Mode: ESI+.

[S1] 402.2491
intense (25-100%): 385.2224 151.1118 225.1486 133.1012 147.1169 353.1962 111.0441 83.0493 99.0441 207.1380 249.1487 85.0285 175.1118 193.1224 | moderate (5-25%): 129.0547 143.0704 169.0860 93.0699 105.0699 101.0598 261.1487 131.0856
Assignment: C20H36NO7+; most likely C20H32O7 as [M+NH4]+. No structure assigned. Retention 9.7 min.
Fragment ions: m/z 83.0493 C5H7O+; m/z 85.0285 C4H5O2+; m/z 93.0699 C7H9+; m/z 99.0441 C5H7O2+; m/z 101.0598 C5H9O2+; m/z 105.0699 C8H9+; m/z 111.0441 C6H7O2+; m/z 129.0547 C6H9O3+; m/z 131.0856 C10H11+; m/z 133.1012 C10H13+; m/z 143.0704 C7H11O3+; m/z 147.1169 C11H15+; m/z 151.1118 C10H15O+; m/z 169.0860 C9H13O3+; m/z 175.1118 C12H15O+; m/z 193.1224 C12H17O2+; m/z 207.1380 C13H19O2+; m/z 225.1486 C13H21O3+; m/z 353.1962 C19H29O6+; m/z 385.2224 C20H33O7+

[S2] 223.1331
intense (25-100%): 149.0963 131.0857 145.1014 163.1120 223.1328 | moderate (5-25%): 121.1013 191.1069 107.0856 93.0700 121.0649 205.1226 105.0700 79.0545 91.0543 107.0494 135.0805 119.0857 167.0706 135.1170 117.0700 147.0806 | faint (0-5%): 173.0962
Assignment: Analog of Methyl jasmonate (CCC=CCC1C(=O)CCC1CC(=O)OC); mass difference -2.0157, -H2. (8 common, 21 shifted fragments) Ion C13H19O3+, neutral C13H18O3. Probably two fewer hydrogens (one more ring or double bond); the site is not known. The formula is firmer than the structure. Retention 9.8 min.
Fragment ions: m/z 79.0545 C6H7+; m/z 91.0543 C7H7+; m/z 93.0700 C7H9+; m/z 105.0700 C8H9+; m/z 107.0494 C7H7O+; m/z 107.0856 C8H11+; m/z 117.0700 C9H9+; m/z 119.0857 C9H11+; m/z 121.0649 C8H9O+; m/z 121.1013 C9H13+; m/z 131.0857 C10H11+; m/z 145.1014 C11H13+; m/z 147.0806 C10H11O+; m/z 149.0963 C10H13O+; m/z 163.1120 C11H15O+; m/z 167.0706 C9H11O3+; m/z 173.0962 C12H13O+; m/z 191.1069 C12H15O2+; m/z 205.1226 C13H17O2+; m/z 223.1328 precursor

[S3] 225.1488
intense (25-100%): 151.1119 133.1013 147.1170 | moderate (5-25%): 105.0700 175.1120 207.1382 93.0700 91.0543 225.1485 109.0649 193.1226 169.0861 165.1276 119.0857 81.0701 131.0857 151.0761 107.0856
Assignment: Ion formula C13H21O3+; adduct and structure open. Retention 9.8 min.
Fragment ions: m/z 81.0701 C6H9+; m/z 91.0543 C7H7+; m/z 93.0700 C7H9+; m/z 105.0700 C8H9+; m/z 107.0856 C8H11+; m/z 109.0649 C7H9O+; m/z 119.0857 C9H11+; m/z 131.0857 C10H11+; m/z 133.1013 C10H13+; m/z 147.1170 C11H15+; m/z 151.0761 C9H11O2+; m/z 151.1119 C10H15O+; m/z 165.1276 C11H17O+; m/z 169.0861 C9H13O3+; m/z 175.1120 C12H15O+; m/z 193.1226 C12H17O2+; m/z 207.1382 C13H19O2+; m/z 225.1485 precursor

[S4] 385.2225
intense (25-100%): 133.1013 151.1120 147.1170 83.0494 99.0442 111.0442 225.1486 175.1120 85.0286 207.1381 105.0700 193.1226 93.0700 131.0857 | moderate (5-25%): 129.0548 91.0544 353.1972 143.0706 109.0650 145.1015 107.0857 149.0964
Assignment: Ion formula C20H33O7+; adduct and structure open. Retention 9.8 min.
Fragment ions: m/z 83.0494 C5H7O+; m/z 85.0286 C4H5O2+; m/z 91.0544 C7H7+; m/z 93.0700 C7H9+; m/z 99.0442 C5H7O2+; m/z 105.0700 C8H9+; m/z 107.0857 C8H11+; m/z 109.0650 C7H9O+; m/z 111.0442 C6H7O2+; m/z 129.0548 C6H9O3+; m/z 131.0857 C10H11+; m/z 133.1013 C10H13+; m/z 143.0706 C7H11O3+; m/z 145.1015 C11H13+; m/z 147.1170 C11H15+; m/z 149.0964 C10H13O+; m/z 151.1120 C10H15O+; m/z 175.1120 C12H15O+; m/z 193.1226 C12H17O2+; m/z 207.1381 C13H19O2+; m/z 225.1486 C13H21O3+; m/z 353.1972 C19H29O6+

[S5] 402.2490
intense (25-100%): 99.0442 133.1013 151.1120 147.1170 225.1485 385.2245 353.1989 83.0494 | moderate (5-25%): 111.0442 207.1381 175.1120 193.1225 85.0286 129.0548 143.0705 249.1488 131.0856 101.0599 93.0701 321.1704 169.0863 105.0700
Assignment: C20H36NO7+; most likely C20H32O7 as [M+NH4]+. No structure assigned. Retention 9.8 min.
Fragment ions: m/z 83.0494 C5H7O+; m/z 85.0286 C4H5O2+; m/z 93.0701 C7H9+; m/z 99.0442 C5H7O2+; m/z 101.0599 C5H9O2+; m/z 105.0700 C8H9+; m/z 111.0442 C6H7O2+; m/z 129.0548 C6H9O3+; m/z 131.0856 C10H11+; m/z 133.1013 C10H13+; m/z 143.0705 C7H11O3+; m/z 147.1170 C11H15+; m/z 151.1120 C10H15O+; m/z 169.0863 C9H13O3+; m/z 175.1120 C12H15O+; m/z 193.1225 C12H17O2+; m/z 207.1381 C13H19O2+; m/z 225.1485 C13H21O3+; m/z 321.1704 C18H25O5+

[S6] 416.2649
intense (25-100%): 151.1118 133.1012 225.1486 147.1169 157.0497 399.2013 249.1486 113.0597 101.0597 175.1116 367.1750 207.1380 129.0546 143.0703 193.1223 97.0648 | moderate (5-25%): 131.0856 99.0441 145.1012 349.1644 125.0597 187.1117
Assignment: C21H38NO7+; most likely C21H34O7 as [M+NH4]+. No structure assigned. Retention 9.9 min.
Fragment ions: m/z 97.0648 C6H9O+; m/z 99.0441 C5H7O2+; m/z 101.0597 C5H9O2+; m/z 113.0597 C6H9O2+; m/z 125.0597 C7H9O2+; m/z 129.0546 C6H9O3+; m/z 131.0856 C10H11+; m/z 133.1012 C10H13+; m/z 143.0703 C7H11O3+; m/z 145.1012 C11H13+; m/z 147.1169 C11H15+; m/z 151.1118 C10H15O+; m/z 157.0497 C7H9O4+; m/z 175.1116 C12H15O+; m/z 187.1117 C13H15O+; m/z 193.1223 C12H17O2+; m/z 207.1380 C13H19O2+; m/z 225.1486 C13H21O3+

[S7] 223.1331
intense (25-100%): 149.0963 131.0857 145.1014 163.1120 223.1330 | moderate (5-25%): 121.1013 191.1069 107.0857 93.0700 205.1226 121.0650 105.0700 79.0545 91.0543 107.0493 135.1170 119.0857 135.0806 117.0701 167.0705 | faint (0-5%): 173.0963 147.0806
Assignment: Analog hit: Methyl jasmonate | CCC=CCC1C(=O)CCC1CC(=O)OC | [M+H]+ | delta -2.0157 | -H2. 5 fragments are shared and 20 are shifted. So [M+H]+ of C13H18O3. Likely change: two fewer hydrogens (one more ring or double bond). The scaffold is a hypothesis. Retention 9.9 min.
Fragment ions: m/z 79.0545 C6H7+; m/z 91.0543 C7H7+; m/z 93.0700 C7H9+; m/z 105.0700 C8H9+; m/z 107.0493 C7H7O+; m/z 107.0857 C8H11+; m/z 117.0701 C9H9+; m/z 119.0857 C9H11+; m/z 121.0650 C8H9O+; m/z 121.1013 C9H13+; m/z 131.0857 C10H11+; m/z 145.1014 C11H13+; m/z 147.0806 C10H11O+; m/z 149.0963 C10H13O+; m/z 163.1120 C11H15O+; m/z 167.0705 C9H11O3+; m/z 173.0963 C12H13O+; m/z 191.1069 C12H15O2+; m/z 205.1226 C13H17O2+; m/z 223.1330 precursor

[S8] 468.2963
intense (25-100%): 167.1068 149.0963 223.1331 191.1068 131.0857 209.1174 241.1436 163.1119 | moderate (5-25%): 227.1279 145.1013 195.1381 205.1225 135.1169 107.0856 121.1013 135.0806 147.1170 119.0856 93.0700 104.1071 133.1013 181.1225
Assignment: C25H42NO7+; most likely C25H38O7 as [M+NH4]+. No structure assigned. Retention 9.9 min.
Fragment ions: m/z 93.0700 C7H9+; m/z 107.0856 C8H11+; m/z 119.0856 C9H11+; m/z 121.1013 C9H13+; m/z 131.0857 C10H11+; m/z 133.1013 C10H13+; m/z 135.0806 C9H11O+; m/z 135.1169 C10H15+; m/z 145.1013 C11H13+; m/z 147.1170 C11H15+; m/z 149.0963 C10H13O+; m/z 163.1119 C11H15O+; m/z 167.1068 C10H15O2+; m/z 181.1225 C11H17O2+; m/z 191.1068 C12H15O2+; m/z 195.1381 C12H19O2+; m/z 205.1225 C13H17O2+; m/z 209.1174 C12H17O3+; m/z 223.1331 C13H19O3+; m/z 227.1279 C12H19O4+; m/z 241.1436 C13H21O4+

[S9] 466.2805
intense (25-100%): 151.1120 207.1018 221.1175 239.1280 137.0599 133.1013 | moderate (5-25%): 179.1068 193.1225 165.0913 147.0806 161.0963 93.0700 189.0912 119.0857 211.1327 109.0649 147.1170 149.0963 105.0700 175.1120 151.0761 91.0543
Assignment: Ion formula C25H40NO7+; adduct and structure open. Retention 9.9 min.
Fragment ions: m/z 91.0543 C7H7+; m/z 93.0700 C7H9+; m/z 105.0700 C8H9+; m/z 109.0649 C7H9O+; m/z 119.0857 C9H11+; m/z 133.1013 C10H13+; m/z 137.0599 C8H9O2+; m/z 147.0806 C10H11O+; m/z 147.1170 C11H15+; m/z 149.0963 C10H13O+; m/z 151.0761 C9H11O2+; m/z 151.1120 C10H15O+; m/z 161.0963 C11H13O+; m/z 165.0913 C10H13O2+; m/z 175.1120 C12H15O+; m/z 179.1068 C11H15O2+; m/z 189.0912 C12H13O2+; m/z 193.1225 C12H17O2+; m/z 207.1018 C12H15O3+; m/z 211.1327 C12H19O3+; m/z 221.1175 C13H17O3+; m/z 239.1280 C13H19O4+

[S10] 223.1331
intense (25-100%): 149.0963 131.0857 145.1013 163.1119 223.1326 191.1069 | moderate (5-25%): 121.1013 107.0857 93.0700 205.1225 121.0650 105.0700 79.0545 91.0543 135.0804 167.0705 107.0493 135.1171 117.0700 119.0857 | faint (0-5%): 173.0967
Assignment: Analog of Methyl jasmonate (CCC=CCC1C(=O)CCC1CC(=O)OC); mass difference -2.0157, -H2. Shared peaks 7, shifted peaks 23. That gives C13H18O3 ([M+H]+). Probably two fewer hydrogens (one more ring or double bond); the site is not known. Treat the relationship as a lead only. May be an in-source fragment of S8. Retention 10.0 min.
Fragment ions: m/z 79.0545 C6H7+; m/z 91.0543 C7H7+; m/z 93.0700 C7H9+; m/z 105.0700 C8H9+; m/z 107.0493 C7H7O+; m/z 107.0857 C8H11+; m/z 117.0700 C9H9+; m/z 119.0857 C9H11+; m/z 121.0650 C8H9O+; m/z 121.1013 C9H13+; m/z 131.0857 C10H11+; m/z 145.1013 C11H13+; m/z 149.0963 C10H13O+; m/z 163.1119 C11H15O+; m/z 167.0705 C9H11O3+; m/z 173.0967 C12H13O+; m/z 191.1069 C12H15O2+; m/z 205.1225 C13H17O2+; m/z 223.1326 precursor

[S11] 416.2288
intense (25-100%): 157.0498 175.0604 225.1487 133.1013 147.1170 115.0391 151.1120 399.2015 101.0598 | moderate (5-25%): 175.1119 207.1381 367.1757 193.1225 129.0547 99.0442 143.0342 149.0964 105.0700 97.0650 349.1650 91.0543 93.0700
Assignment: C20H34NO8+; most likely C20H30O8 as [M+NH4]+. No structure assigned. Retention 10.0 min.
Fragment ions: m/z 91.0543 C7H7+; m/z 93.0700 C7H9+; m/z 97.0650 C6H9O+; m/z 99.0442 C5H7O2+; m/z 101.0598 C5H9O2+; m/z 105.0700 C8H9+; m/z 115.0391 C5H7O3+; m/z 129.0547 C6H9O3+; m/z 133.1013 C10H13+; m/z 143.0342 C6H7O4+; m/z 147.1170 C11H15+; m/z 149.0964 C10H13O+; m/z 151.1120 C10H15O+; m/z 157.0498 C7H9O4+; m/z 175.0604 C7H11O5+; m/z 175.1119 C12H15O+; m/z 193.1225 C12H17O2+; m/z 207.1381 C13H19O2+; m/z 225.1487 C13H21O3+; m/z 349.1650 C19H25O6+; m/z 367.1757 C19H27O7+; m/z 399.2015 C20H31O8+

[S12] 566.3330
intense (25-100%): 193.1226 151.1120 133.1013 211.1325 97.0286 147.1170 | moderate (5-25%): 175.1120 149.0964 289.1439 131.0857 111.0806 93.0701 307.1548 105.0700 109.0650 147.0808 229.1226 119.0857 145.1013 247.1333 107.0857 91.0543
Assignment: C30H48NO9+; most likely C30H44O9 as [M+NH4]+. No structure assigned. Retention 10.0 min.
Fragment ions: m/z 91.0543 C7H7+; m/z 93.0701 C7H9+; m/z 97.0286 C5H5O2+; m/z 105.0700 C8H9+; m/z 107.0857 C8H11+; m/z 109.0650 C7H9O+; m/z 111.0806 C7H11O+; m/z 119.0857 C9H11+; m/z 131.0857 C10H11+; m/z 133.1013 C10H13+; m/z 145.1013 C11H13+; m/z 147.0808 C10H11O+; m/z 147.1170 C11H15+; m/z 149.0964 C10H13O+; m/z 151.1120 C10H15O+; m/z 175.1120 C12H15O+; m/z 193.1226 C12H17O2+; m/z 211.1325 C12H19O3+; m/z 229.1226 C15H17O2+; m/z 247.1333 C15H19O3+; m/z 289.1439 C17H21O4+; m/z 307.1548 C17H23O5+

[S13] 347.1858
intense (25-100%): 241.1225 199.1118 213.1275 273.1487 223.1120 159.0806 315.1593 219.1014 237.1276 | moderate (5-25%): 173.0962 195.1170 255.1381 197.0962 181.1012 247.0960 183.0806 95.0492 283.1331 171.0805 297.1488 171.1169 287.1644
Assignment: Ion formula C20H27O5+; adduct and structure open. Retention 10.0 min.
Fragment ions: m/z 95.0492 C6H7O+; m/z 159.0806 C11H11O+; m/z 171.0805 C12H11O+; m/z 171.1169 C13H15+; m/z 173.0962 C12H13O+; m/z 181.1012 C14H13+; m/z 183.0806 C13H11O+; m/z 195.1170 C15H15+; m/z 197.0962 C14H13O+; m/z 199.1118 C14H15O+; m/z 213.1275 C15H17O+; m/z 219.1014 C13H15O3+; m/z 237.1276 C17H17O+; m/z 241.1225 C16H17O2+; m/z 247.0960 C14H15O4+; m/z 255.1381 C17H19O2+; m/z 273.1487 C17H21O3+; m/z 283.1331 C18H19O3+; m/z 287.1644 C18H23O3+; m/z 297.1488 C19H21O3+; m/z 315.1593 C19H23O4+

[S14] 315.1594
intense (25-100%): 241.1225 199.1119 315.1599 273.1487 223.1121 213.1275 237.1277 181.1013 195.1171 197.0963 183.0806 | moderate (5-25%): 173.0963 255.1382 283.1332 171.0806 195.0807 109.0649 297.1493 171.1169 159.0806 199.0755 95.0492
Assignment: Ion formula C19H23O4+; adduct and structure open. Retention 10.1 min.
Fragment ions: m/z 95.0492 C6H7O+; m/z 109.0649 C7H9O+; m/z 159.0806 C11H11O+; m/z 171.0806 C12H11O+; m/z 171.1169 C13H15+; m/z 173.0963 C12H13O+; m/z 181.1013 C14H13+; m/z 183.0806 C13H11O+; m/z 195.0807 C14H11O+; m/z 195.1171 C15H15+; m/z 197.0963 C14H13O+; m/z 199.0755 C13H11O2+; m/z 199.1119 C14H15O+; m/z 213.1275 C15H17O+; m/z 223.1121 C16H15O+; m/z 237.1277 C17H17O+; m/z 241.1225 C16H17O2+; m/z 255.1382 C17H19O2+; m/z 273.1487 C17H21O3+; m/z 283.1332 C18H19O3+; m/z 297.1493 C19H21O3+; m/z 315.1599 precursor

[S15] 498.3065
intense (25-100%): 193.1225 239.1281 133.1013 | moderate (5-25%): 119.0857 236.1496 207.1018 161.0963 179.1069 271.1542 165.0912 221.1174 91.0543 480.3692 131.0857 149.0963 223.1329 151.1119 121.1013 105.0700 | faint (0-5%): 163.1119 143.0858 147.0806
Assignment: Ion formula C26H44NO8+; adduct and structure open. Retention 10.1 min.
Fragment ions: m/z 91.0543 C7H7+; m/z 105.0700 C8H9+; m/z 119.0857 C9H11+; m/z 121.1013 C9H13+; m/z 131.0857 C10H11+; m/z 133.1013 C10H13+; m/z 143.0858 C11H11+; m/z 147.0806 C10H11O+; m/z 149.0963 C10H13O+; m/z 151.1119 C10H15O+; m/z 161.0963 C11H13O+; m/z 163.1119 C11H15O+; m/z 165.0912 C10H13O2+; m/z 179.1069 C11H15O2+; m/z 193.1225 C12H17O2+; m/z 207.1018 C12H15O3+; m/z 221.1174 C13H17O3+; m/z 223.1329 C13H19O3+; m/z 236.1496 C10H22NO5+; m/z 239.1281 C13H19O4+; m/z 271.1542 C14H23O5+

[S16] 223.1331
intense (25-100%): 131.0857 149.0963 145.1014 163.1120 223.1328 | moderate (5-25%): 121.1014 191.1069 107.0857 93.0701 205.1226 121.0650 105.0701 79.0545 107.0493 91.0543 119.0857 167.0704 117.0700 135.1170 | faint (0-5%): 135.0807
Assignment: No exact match. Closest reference: Methyl jasmonate, CCC=CCC1C(=O)CCC1CC(=O)OC ([M+H]+ 225.1485), shifted by -2.0157 (-H2). (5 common, 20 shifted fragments) That gives C13H18O3 ([M+H]+). Most simply two fewer hydrogens (one more ring or double bond), position undetermined. The link is tentative. Retention 10.1 min.
Fragment ions: m/z 79.0545 C6H7+; m/z 91.0543 C7H7+; m/z 93.0701 C7H9+; m/z 105.0701 C8H9+; m/z 107.0493 C7H7O+; m/z 107.0857 C8H11+; m/z 117.0700 C9H9+; m/z 119.0857 C9H11+; m/z 121.0650 C8H9O+; m/z 121.1014 C9H13+; m/z 131.0857 C10H11+; m/z 145.1014 C11H13+; m/z 149.0963 C10H13O+; m/z 163.1120 C11H15O+; m/z 167.0704 C9H11O3+; m/z 191.1069 C12H15O2+; m/z 205.1226 C13H17O2+; m/z 223.1328 precursor

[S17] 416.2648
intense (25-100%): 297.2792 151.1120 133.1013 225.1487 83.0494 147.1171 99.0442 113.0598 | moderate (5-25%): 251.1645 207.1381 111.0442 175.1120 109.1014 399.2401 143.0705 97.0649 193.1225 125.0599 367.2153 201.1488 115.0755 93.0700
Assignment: C21H38NO7+; most likely C21H34O7 as [M+NH4]+. No structure assigned. Retention 10.1 min.
Fragment ions: m/z 83.0494 C5H7O+; m/z 93.0700 C7H9+; m/z 97.0649 C6H9O+; m/z 99.0442 C5H7O2+; m/z 109.1014 C8H13+; m/z 111.0442 C6H7O2+; m/z 113.0598 C6H9O2+; m/z 115.0755 C6H11O2+; m/z 125.0599 C7H9O2+; m/z 133.1013 C10H13+; m/z 143.0705 C7H11O3+; m/z 147.1171 C11H15+; m/z 151.1120 C10H15O+; m/z 175.1120 C12H15O+; m/z 193.1225 C12H17O2+; m/z 201.1488 C11H21O3+; m/z 207.1381 C13H19O2+; m/z 225.1487 C13H21O3+; m/z 251.1645 C15H23O3+; m/z 297.2792 C19H37O2+

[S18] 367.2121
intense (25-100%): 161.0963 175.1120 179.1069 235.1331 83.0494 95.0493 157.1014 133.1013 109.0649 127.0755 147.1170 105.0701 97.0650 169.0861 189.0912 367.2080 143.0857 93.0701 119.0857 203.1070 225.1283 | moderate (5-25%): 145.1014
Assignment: Ion formula C20H31O6+; adduct and structure open. Retention 10.1 min.
Fragment ions: m/z 83.0494 C5H7O+; m/z 93.0701 C7H9+; m/z 95.0493 C6H7O+; m/z 97.0650 C6H9O+; m/z 105.0701 C8H9+; m/z 109.0649 C7H9O+; m/z 119.0857 C9H11+; m/z 127.0755 C7H11O2+; m/z 133.1013 C10H13+; m/z 143.0857 C11H11+; m/z 145.1014 C11H13+; m/z 147.1170 C11H15+; m/z 157.1014 C12H13+; m/z 161.0963 C11H13O+; m/z 169.0861 C9H13O3+; m/z 175.1120 C12H15O+; m/z 179.1069 C11H15O2+; m/z 189.0912 C12H13O2+; m/z 203.1070 C13H15O2+; m/z 235.1331 C14H19O3+; m/z 367.2080 precursor

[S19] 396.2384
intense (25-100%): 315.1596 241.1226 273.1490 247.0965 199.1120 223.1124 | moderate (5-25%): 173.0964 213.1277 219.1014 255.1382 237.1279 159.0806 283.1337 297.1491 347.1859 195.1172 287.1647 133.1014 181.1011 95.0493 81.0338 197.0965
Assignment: C21H34NO6+; most likely C21H30O6 as [M+NH4]+. No structure assigned. Retention 10.2 min.
Fragment ions: m/z 81.0338 C5H5O+; m/z 95.0493 C6H7O+; m/z 133.1014 C10H13+; m/z 159.0806 C11H11O+; m/z 173.0964 C12H13O+; m/z 181.1011 C14H13+; m/z 195.1172 C15H15+; m/z 197.0965 C14H13O+; m/z 199.1120 C14H15O+; m/z 213.1277 C15H17O+; m/z 219.1014 C13H15O3+; m/z 283.1337 C18H19O3+; m/z 287.1647 C18H23O3+; m/z 297.1491 C19H21O3+; m/z 315.1596 C19H23O4+; m/z 347.1859 C20H27O5+

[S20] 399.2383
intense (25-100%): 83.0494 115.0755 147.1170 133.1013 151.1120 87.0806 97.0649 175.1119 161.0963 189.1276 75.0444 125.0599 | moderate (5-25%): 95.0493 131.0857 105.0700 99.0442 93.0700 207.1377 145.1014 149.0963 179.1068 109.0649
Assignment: Ion formula C21H35O7+; adduct and structure open. Retention 10.2 min.
Fragment ions: m/z 75.0444 C3H7O2+; m/z 83.0494 C5H7O+; m/z 87.0806 C5H11O+; m/z 93.0700 C7H9+; m/z 95.0493 C6H7O+; m/z 97.0649 C6H9O+; m/z 99.0442 C5H7O2+; m/z 105.0700 C8H9+; m/z 109.0649 C7H9O+; m/z 115.0755 C6H11O2+; m/z 125.0599 C7H9O2+; m/z 131.0857 C10H11+; m/z 133.1013 C10H13+; m/z 145.1014 C11H13+; m/z 147.1170 C11H15+; m/z 149.0963 C10H13O+; m/z 151.1120 C10H15O+; m/z 161.0963 C11H13O+; m/z 175.1119 C12H15O+; m/z 179.1068 C11H15O2+; m/z 189.1276 C13H17O+; m/z 207.1377 C13H19O2+

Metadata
Source given for the study: Ocean Environmental Samples
MS platform: Q Exactive
Method: Q Exactive
Setting: ocean, CCE P2107 cruise
Study: 220420 CCEP2107JA EnvMetabOrbi
